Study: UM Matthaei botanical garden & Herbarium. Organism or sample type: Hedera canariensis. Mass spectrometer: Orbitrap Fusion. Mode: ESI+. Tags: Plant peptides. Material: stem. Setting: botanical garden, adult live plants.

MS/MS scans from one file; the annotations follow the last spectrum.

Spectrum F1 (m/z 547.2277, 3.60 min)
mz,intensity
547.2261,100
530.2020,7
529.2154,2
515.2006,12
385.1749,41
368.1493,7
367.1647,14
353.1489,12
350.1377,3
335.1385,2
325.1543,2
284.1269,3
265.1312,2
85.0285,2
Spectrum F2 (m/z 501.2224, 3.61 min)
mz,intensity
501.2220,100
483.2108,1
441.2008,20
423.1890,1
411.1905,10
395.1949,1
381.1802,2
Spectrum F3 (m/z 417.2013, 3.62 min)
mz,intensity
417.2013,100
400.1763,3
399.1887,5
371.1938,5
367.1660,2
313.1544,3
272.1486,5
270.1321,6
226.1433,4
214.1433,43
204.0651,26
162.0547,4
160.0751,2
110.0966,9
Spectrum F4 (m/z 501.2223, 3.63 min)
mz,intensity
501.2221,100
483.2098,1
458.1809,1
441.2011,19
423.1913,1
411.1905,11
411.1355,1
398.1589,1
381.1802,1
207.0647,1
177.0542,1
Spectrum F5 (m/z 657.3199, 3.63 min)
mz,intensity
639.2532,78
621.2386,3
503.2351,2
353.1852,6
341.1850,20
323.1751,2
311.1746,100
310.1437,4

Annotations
F1 (547.2277): Main product ions: 385.1749 C21H25N2O5+, 367.1647 C21H23N2O4+. Ion C27H35N2O10+, likely [M+H]+ of C27H34N2O10; structure open.
Ranked candidates for C27H34N2O10 [M+H]+: C=CC1C(OC2OC(CO)C(O)C(O)C2O)OC=C(C(=O)OC)C1CC1NCCc2c1[nH]c1ccc(O)cc21 0.23 | something else 0.77
F2 (501.2224): Ion C26H33N2O8+, likely [M+H]+ of C26H32N2O8; structure open.
F3 (417.2013): Main product ions: 272.1486 C13H22NO5+, 226.1433 C12H20NO3+, 214.1433 C11H20NO3+, 204.0651 C11H10NO3+, 162.0547 C9H8NO2+, 110.0966 C7H12N+. Ion C22H29N2O6+, likely [M+H]+ of C22H28N2O6; structure open.
Ranked candidates for C22H28N2O6 [M+H]+: CCC1CN2C(C(=O)O)Cc3c([nH]c4ccc(O)cc34)C2CC1C(CO)C(=O)OC 0.44 | something else 0.56
F4 (501.2223): Ion C26H33N2O8+, likely [M+H]+ of C26H32N2O8; structure open.
F5 (657.3199): Unknown.
